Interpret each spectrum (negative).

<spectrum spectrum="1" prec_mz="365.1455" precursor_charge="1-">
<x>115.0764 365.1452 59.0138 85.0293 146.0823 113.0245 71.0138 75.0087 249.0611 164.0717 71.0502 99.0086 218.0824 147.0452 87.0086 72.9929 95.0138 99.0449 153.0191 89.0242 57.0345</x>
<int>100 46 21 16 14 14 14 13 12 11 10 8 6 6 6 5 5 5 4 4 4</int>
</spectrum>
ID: C15H25O10-; most likely C15H26O10 as [M-H]-. No structure assigned. Likely class: Fatty Acyls. Collision energy 27.5.
Assigned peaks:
  m/z 365.1452 C15H25O10- precursor
  m/z 249.0611 C9H13O8-
  m/z 153.0191 C7H5O4-
  m/z 147.0452 C9H7O2-
  m/z 115.0764 C6H11O2-
  m/z 113.0245 C5H5O3-
  m/z 99.0449 C5H7O2-
  m/z 99.0086 C4H3O3-
  m/z 95.0138 C5H3O2-
  m/z 87.0086 C3H3O3-
  m/z 85.0293 C4H5O2-
  m/z 75.0087 C2H3O3-
  m/z 72.9929 C2HO3-
  m/z 71.0502 C4H7O-
  m/z 71.0138 C3H3O2-
  m/z 59.0138 C2H3O2-

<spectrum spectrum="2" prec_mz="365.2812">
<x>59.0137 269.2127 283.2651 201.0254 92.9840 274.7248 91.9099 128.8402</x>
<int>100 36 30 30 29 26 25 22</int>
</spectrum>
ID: No annotation. Collision energy 27.5.

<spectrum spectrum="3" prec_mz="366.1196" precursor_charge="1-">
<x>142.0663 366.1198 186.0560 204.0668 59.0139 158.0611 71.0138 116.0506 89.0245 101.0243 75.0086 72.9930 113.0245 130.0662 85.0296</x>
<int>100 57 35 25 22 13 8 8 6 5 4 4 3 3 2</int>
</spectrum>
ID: C17H20NO8-; most likely C17H21NO8 as [M-H]-. No structure assigned. Likely class: Indoles and derivatives. Collision energy 27.5.
Possible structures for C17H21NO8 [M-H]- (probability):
  O=C(O)C(Cc1c[nH]c2ccccc12)OC1OC(CO)C(O)C(O)C1O (in silico) 0.22
  O=C(OC1OC(CO)C(O)C(O)C1O)C(O)Cc1cc2ccccc2[nH]1 0.05
  not listed 0.73
Assigned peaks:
  m/z 366.1198 C17H20NO8- precursor
  m/z 204.0668 C11H10NO3-
  m/z 186.0560 C11H8NO2-
  m/z 158.0611 C10H8NO-
  m/z 142.0663 C10H8N-
  m/z 116.0506 C8H6N-
  m/z 101.0243 C4H5O3-
  m/z 89.0245 C3H5O3-
  m/z 71.0138 C3H3O2-
  m/z 59.0139 C2H3O2-

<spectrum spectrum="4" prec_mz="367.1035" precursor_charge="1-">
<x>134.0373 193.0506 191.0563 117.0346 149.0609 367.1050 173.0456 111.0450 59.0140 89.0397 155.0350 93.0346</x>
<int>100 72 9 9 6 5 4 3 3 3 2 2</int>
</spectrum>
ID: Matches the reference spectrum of 3-O-Feruloylquinic acid. Formula C17H20O9, ion [M-H]-, structure COc1cc(C=CC(=O)OC2CC(O)(C(=O)O)CC(O)C2O)ccc1O. Collision energy 27.5.
Assigned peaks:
  m/z 367.1050 C17H19O9- precursor
  m/z 193.0506 C10H9O4-
  m/z 191.0563 C7H11O6- quinate
  m/z 173.0456 C7H9O5-
  m/z 155.0350 C7H7O4-
  m/z 149.0609 C9H9O2-
  m/z 134.0373 C8H6O2-•
  m/z 117.0346 C8H5O-
  m/z 111.0450 C6H7O2-
  m/z 93.0346 C6H5O-
  m/z 89.0397 C7H5-

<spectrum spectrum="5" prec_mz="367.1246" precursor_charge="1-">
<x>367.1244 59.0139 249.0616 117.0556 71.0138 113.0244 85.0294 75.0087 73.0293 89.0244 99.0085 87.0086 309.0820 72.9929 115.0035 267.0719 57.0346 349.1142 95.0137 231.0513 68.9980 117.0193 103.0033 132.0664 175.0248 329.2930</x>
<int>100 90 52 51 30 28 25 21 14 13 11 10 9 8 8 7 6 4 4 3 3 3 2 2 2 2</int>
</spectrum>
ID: The ion is C14H23O11-. Collision energy 27.5.
Assigned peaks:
  m/z 367.1244 C14H23O11- precursor
  m/z 349.1142 C14H21O10- (H2O lost)
  m/z 309.0820 C11H17O10- (C3H6O lost)
  m/z 267.0719 C9H15O9-
  m/z 249.0616 C9H13O8-
  m/z 117.0556 C5H9O3-
  m/z 115.0035 C4H3O4-
  m/z 113.0244 C5H5O3-
  m/z 99.0085 C4H3O3-
  m/z 95.0137 C5H3O2-
  m/z 89.0244 C3H5O3-
  m/z 87.0086 C3H3O3-
  m/z 85.0294 C4H5O2-
  m/z 75.0087 C2H3O3-
  m/z 73.0293 C3H5O2-
  m/z 72.9929 C2HO3-
  m/z 71.0138 C3H3O2-
  m/z 59.0139 C2H3O2-
  m/z 57.0346 C3H5O-

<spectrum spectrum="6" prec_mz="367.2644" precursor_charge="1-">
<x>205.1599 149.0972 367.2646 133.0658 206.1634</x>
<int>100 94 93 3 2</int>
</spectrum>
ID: C25H35O2-; most likely C25H36O2 as [M-H]-. No structure assigned. Likely class: Benzene and substituted derivatives. Collision energy 27.5.
Possible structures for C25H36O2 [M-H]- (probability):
  CC(C)(C)CC(C)(C)c1ccc(O)c(Cc2cc(C(C)(C)C)ccc2O)c1 (in silico) 0.18
  CC(C)(C)c1cc(Cc2cccc(C(C)(C)C)c2O)c(O)c(C(C)(C)C)c1 0.04
  CC(C)(C)c1ccc(O)c(Cc2cc(C(C)(C)C)cc(C(C)(C)C)c2O)c1 (in silico) 0.03
  not listed 0.75
Assigned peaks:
  m/z 367.2646 C25H35O2- precursor
  m/z 205.1599 C14H21O-
  m/z 149.0972 C10H13O-

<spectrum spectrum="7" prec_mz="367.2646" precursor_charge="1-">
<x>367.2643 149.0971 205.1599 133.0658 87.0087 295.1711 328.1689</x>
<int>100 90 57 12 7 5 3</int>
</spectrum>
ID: C25H35O2-; most likely C25H36O2 as [M-H]-. No structure assigned. Likely class: Benzene and substituted derivatives. Collision energy 27.5.
Possible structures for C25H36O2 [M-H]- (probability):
  CC(C)(C)CC(C)(C)c1ccc(O)c(Cc2cc(C(C)(C)C)ccc2O)c1 (in silico) 0.18
  CC(C)(C)c1cc(Cc2cccc(C(C)(C)C)c2O)c(O)c(C(C)(C)C)c1 0.04
  CC(C)(C)c1ccc(O)c(Cc2cc(C(C)(C)C)cc(C(C)(C)C)c2O)c1 (in silico) 0.03
  not listed 0.75
Assigned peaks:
  m/z 367.2643 C25H35O2- precursor
  m/z 205.1599 C14H21O-
  m/z 149.0971 C10H13O-
  m/z 133.0658 C9H9O-

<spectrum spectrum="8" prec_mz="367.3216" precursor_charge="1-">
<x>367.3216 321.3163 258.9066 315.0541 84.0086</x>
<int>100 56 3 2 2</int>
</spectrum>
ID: The ion is C23H43O3-. Collision energy 27.5.
Assigned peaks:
  m/z 367.3216 C23H43O3- precursor
  m/z 321.3163 C22H41O- (CH2O2 lost)

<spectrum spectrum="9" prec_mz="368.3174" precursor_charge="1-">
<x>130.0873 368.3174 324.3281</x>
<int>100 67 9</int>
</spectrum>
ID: C22H42NO3-; most likely C22H43NO3 as [M-H]-. No structure assigned. Likely class: Carboxylic acids and derivatives. Collision energy 27.5.
Possible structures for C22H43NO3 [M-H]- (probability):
  Leu-C16:0, CCCCCCCCCCCCCCCC(=O)NC(CC(C)C)C(=O)O 0.30
  N-Palmitoyl isoleucine, CCCCCCCCCCCCCCCC(=O)NC(C(=O)O)C(C)CC 0.13
  6-(hexadecanoylamino)hexanoic acid, CCCCCCCCCCCCCCCC(=O)NCCCCCC(=O)O 0.04
  not listed 0.53
Assigned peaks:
  m/z 368.3174 C22H42NO3- precursor
  m/z 130.0873 C6H12NO2-

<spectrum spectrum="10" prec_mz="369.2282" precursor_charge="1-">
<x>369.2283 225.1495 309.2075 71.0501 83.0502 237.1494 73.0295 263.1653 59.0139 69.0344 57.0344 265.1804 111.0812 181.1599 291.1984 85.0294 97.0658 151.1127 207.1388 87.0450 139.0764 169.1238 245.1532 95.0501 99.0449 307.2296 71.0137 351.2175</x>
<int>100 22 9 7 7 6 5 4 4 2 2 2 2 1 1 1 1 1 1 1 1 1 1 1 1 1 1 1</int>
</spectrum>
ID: The ion is C20H33O6-. Collision energy 27.5.
Assigned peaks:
  m/z 369.2283 C20H33O6- precursor
  m/z 309.2075 C18H29O4- (C2H4O2 lost)
  m/z 265.1804 C16H25O3-
  m/z 263.1653 C16H23O3-
  m/z 237.1494 C14H21O3-
  m/z 225.1495 C13H21O3-
  m/z 181.1599 C12H21O-
  m/z 111.0812 C7H11O-
  m/z 97.0658 C6H9O-
  m/z 85.0294 C4H5O2-
  m/z 83.0502 C5H7O-
  m/z 73.0295 C3H5O2-
  m/z 71.0501 C4H7O-
  m/z 69.0344 C4H5O-
  m/z 59.0139 C2H3O2-
  m/z 57.0344 C3H5O-

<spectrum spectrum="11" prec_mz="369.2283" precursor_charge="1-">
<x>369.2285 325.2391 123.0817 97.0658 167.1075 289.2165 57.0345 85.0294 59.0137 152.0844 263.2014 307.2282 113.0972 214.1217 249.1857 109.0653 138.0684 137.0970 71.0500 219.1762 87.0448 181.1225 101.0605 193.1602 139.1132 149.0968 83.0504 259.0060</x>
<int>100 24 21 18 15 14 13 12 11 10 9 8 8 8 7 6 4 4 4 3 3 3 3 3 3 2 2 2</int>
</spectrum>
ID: C20H33O6-; most likely C20H34O6 as [M-H]-. No structure assigned. Collision energy 27.5.
Assigned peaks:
  m/z 369.2285 C20H33O6- precursor
  m/z 325.2391 C19H33O4- (CO2 lost)
  m/z 307.2282 C19H31O3- (CH2O3 lost)
  m/z 289.2165 C19H29O2- (CH4O4 lost)
  m/z 263.2014 C17H27O2-
  m/z 249.1857 C16H25O2-
  m/z 193.1602 C13H21O-
  m/z 181.1225 C11H17O2-
  m/z 167.1075 C10H15O2-
  m/z 152.0844 C9H12O2-•
  m/z 149.0968 C10H13O-
  m/z 139.1132 C9H15O-
  m/z 138.0684 C8H10O2-•
  m/z 137.0970 C9H13O-
  m/z 123.0817 C8H11O-
  m/z 113.0972 C7H13O-
  m/z 109.0653 C7H9O-
  m/z 101.0605 C5H9O2-
  m/z 97.0658 C6H9O-
  m/z 87.0448 C4H7O2-
  m/z 85.0294 C4H5O2-
  m/z 83.0504 C5H7O-
  m/z 71.0500 C4H7O-
  m/z 59.0137 C2H3O2-
  m/z 57.0345 C3H5O-

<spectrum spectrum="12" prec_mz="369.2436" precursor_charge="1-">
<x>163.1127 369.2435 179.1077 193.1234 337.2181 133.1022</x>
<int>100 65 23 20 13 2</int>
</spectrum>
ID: C24H33O3-; most likely C24H34O3 as [M-H]-. No structure assigned. Collision energy 27.5.
Assigned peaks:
  m/z 369.2435 C24H33O3- precursor
  m/z 193.1234 C12H17O2-
  m/z 179.1077 C11H15O2-
  m/z 163.1127 C11H15O-

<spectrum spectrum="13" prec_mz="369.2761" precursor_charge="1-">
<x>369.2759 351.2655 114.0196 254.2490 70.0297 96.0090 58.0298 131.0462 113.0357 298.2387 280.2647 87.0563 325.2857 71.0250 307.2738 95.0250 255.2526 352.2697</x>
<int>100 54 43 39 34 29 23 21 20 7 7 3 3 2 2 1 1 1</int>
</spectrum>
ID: The ion is C20H37N2O4-. Likely class: Carboxylic acids and derivatives. Collision energy 27.5.
Assigned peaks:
  m/z 369.2759 C20H37N2O4- precursor
  m/z 351.2655 C20H35N2O3- (H2O lost)
  m/z 325.2857 C19H37N2O2- (CO2 lost)
  m/z 298.2387 C17H32NO3- (C3H5NO lost)
  m/z 280.2647 C18H34NO- (C2H3NO3 lost)
  m/z 254.2490 C16H32NO-
  m/z 131.0462 C4H7N2O3-
  m/z 114.0196 C4H4NO3-
  m/z 113.0357 C4H5N2O2-
  m/z 96.0090 C4H2NO2-
  m/z 87.0563 C3H7N2O-
  m/z 71.0250 C2H3N2O-
  m/z 70.0297 C3H4NO-
  m/z 58.0298 C2H4NO-

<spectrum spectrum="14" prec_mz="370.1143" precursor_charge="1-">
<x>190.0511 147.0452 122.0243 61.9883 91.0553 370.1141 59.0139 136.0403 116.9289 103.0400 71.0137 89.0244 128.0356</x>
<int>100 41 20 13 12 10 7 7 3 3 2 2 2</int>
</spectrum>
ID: Ion formula probably C16H20NO9-. Collision energy 27.5.
Assigned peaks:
  m/z 370.1141 C16H20NO9- precursor
  m/z 190.0511 C10H8NO3-
  m/z 147.0452 C9H7O2-
  m/z 136.0403 C7H6NO2-
  m/z 122.0243 C6H4NO2-
  m/z 91.0553 C7H7-
  m/z 59.0139 C2H3O2-

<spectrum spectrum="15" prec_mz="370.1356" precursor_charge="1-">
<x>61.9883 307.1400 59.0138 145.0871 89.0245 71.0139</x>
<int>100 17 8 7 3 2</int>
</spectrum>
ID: Precursor ion composition C13H24NO11-; no structure assigned. Collision energy 27.5.
Assigned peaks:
  m/z 145.0871 C7H13O3-
  m/z 59.0138 C2H3O2-

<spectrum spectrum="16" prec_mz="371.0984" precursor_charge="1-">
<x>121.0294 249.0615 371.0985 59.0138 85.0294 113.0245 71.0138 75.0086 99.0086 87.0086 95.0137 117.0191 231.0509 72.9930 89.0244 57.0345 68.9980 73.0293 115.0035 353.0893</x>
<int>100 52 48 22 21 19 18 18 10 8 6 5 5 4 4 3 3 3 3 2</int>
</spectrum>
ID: Neutral formula C16H20O10 ([M-H]-); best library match 6-(3-benzoyloxy-2-hydroxypropoxy)-3,4,5-trihydroxyoxane-2-carboxylic acid, SMILES O=C(OCC(O)COC1OC(C(=O)O)C(O)C(O)C1O)c1ccccc1. A positional isomer or stereoisomer could give the same spectrum. Belongs to Organic oxygen compounds / Organooxygen compounds. Collision energy 27.5.
Assigned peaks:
  m/z 371.0985 C16H19O10- precursor
  m/z 249.0615 C9H13O8-
  m/z 231.0509 C9H11O7-
  m/z 121.0294 C7H5O2-
  m/z 117.0191 C4H5O4-
  m/z 115.0035 C4H3O4-
  m/z 113.0245 C5H5O3-
  m/z 99.0086 C4H3O3-
  m/z 95.0137 C5H3O2-
  m/z 89.0244 C3H5O3-
  m/z 87.0086 C3H3O3-
  m/z 85.0294 C4H5O2-
  m/z 75.0086 C2H3O3-
  m/z 73.0293 C3H5O2-
  m/z 72.9930 C2HO3-
  m/z 71.0138 C3H3O2-
  m/z 68.9980 C3HO2-
  m/z 59.0138 C2H3O2-
  m/z 57.0345 C3H5O-

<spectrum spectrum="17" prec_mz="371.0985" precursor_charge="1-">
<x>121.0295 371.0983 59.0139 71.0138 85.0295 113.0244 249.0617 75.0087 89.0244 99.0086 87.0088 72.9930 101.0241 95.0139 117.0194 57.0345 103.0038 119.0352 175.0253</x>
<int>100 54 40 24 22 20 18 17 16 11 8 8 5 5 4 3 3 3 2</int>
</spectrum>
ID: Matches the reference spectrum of 6-(3-benzoyloxy-2-hydroxypropoxy)-3,4,5-trihydroxyoxane-2-carboxylic acid. Formula C16H20O10, ion [M-H]-, structure O=C(OCC(O)COC1OC(C(=O)O)C(O)C(O)C1O)c1ccccc1. Regioisomers cannot be ruled out by MS2. Collision energy 27.5.
Assigned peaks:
  m/z 371.0983 C16H19O10- precursor
  m/z 249.0617 C9H13O8-
  m/z 121.0295 C7H5O2-
  m/z 117.0194 C4H5O4-
  m/z 113.0244 C5H5O3-
  m/z 103.0038 C3H3O4-
  m/z 99.0086 C4H3O3-
  m/z 95.0139 C5H3O2-
  m/z 89.0244 C3H5O3-
  m/z 87.0088 C3H3O3-
  m/z 85.0295 C4H5O2-
  m/z 75.0087 C2H3O3-
  m/z 72.9930 C2HO3-
  m/z 71.0138 C3H3O2-
  m/z 59.0139 C2H3O2-
  m/z 57.0345 C3H5O-

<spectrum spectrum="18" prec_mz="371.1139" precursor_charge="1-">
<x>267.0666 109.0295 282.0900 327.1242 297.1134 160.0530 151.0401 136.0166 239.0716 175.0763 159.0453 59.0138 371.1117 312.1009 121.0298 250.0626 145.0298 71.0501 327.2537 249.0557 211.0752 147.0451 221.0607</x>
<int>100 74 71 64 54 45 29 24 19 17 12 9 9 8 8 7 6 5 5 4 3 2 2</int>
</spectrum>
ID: C20H19O7-; most likely C20H20O7 as [M-H]-. No structure assigned. Collision energy 27.5.
Possible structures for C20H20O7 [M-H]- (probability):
  COc1cc(C2OC(=O)C3C(c4ccc(O)c(OC)c4)OCC23)ccc1O 0.43
  COc1cc(C2OC(c3ccc(O)c(OC)c3)C3C(=O)OCC23)ccc1O 0.08
  COc1cc(C=C2C(=O)OC(c3ccc(O)c(OC)c3)C2CO)ccc1O 0.03
  not listed 0.46
Assigned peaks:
  m/z 371.1117 C20H19O7- precursor
  m/z 327.1242 C19H19O5- (CO2 lost)
  m/z 297.1134 C18H17O4- (C2H2O3 lost)
  m/z 282.0900 C17H14O4-•
  m/z 267.0666 C16H11O4-
  m/z 249.0557 C16H9O3-
  m/z 239.0716 C15H11O3-
  m/z 175.0763 C11H11O2-
  m/z 160.0530 C10H8O2-•
  m/z 159.0453 C10H7O2-
  m/z 151.0401 C8H7O3-
  m/z 145.0298 C9H5O2-
  m/z 136.0166 C7H4O3-•
  m/z 121.0298 C7H5O2-
  m/z 109.0295 C6H5O2-
  m/z 71.0501 C4H7O-
  m/z 59.0138 C2H3O2-

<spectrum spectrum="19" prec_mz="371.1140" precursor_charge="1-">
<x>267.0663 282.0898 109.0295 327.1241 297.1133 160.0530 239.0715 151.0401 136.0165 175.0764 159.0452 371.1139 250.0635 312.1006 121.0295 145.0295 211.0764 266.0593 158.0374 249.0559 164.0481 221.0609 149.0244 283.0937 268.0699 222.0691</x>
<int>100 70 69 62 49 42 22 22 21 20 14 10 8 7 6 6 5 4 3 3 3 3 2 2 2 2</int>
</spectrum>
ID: C20H19O7-; most likely C20H20O7 as [M-H]-. No structure assigned. Collision energy 27.5.
Possible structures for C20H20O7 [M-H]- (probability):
  COc1cc(C2OC(=O)C3C(c4ccc(O)c(OC)c4)OCC23)ccc1O 0.43
  COc1cc(C2OC(c3ccc(O)c(OC)c3)C3C(=O)OCC23)ccc1O 0.08
  COc1cc(C=C2C(=O)OC(c3ccc(O)c(OC)c3)C2CO)ccc1O 0.03
  not listed 0.46
Assigned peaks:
  m/z 371.1139 C20H19O7- precursor
  m/z 327.1241 C19H19O5- (CO2 lost)
  m/z 297.1133 C18H17O4- (C2H2O3 lost)
  m/z 282.0898 C17H14O4-•
  m/z 267.0663 C16H11O4-
  m/z 239.0715 C15H11O3-
  m/z 211.0764 C14H11O2-
  m/z 175.0764 C11H11O2-
  m/z 160.0530 C10H8O2-•
  m/z 159.0452 C10H7O2-
  m/z 151.0401 C8H7O3-
  m/z 145.0295 C9H5O2-
  m/z 136.0165 C7H4O3-•
  m/z 121.0295 C7H5O2-
  m/z 109.0295 C6H5O2-

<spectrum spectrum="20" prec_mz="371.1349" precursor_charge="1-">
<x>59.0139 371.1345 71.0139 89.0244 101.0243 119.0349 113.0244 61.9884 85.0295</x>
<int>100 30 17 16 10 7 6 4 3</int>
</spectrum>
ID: C17H23O9-; most likely C17H24O9 as [M-H]-. No structure assigned. Collision energy 27.5.
Assigned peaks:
  m/z 371.1345 C17H23O9- precursor
  m/z 119.0349 C4H7O4-
  m/z 113.0244 C5H5O3-
  m/z 101.0243 C4H5O3-
  m/z 89.0244 C3H5O3-
  m/z 71.0139 C3H3O2-
  m/z 59.0139 C2H3O2-

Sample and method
Organism listed for the study: Triticum aestivum
Mass spectrometer: Q Exactive
Data set: Reference metabolome of Triticum aestivum, several tissues, redundant spectra removed
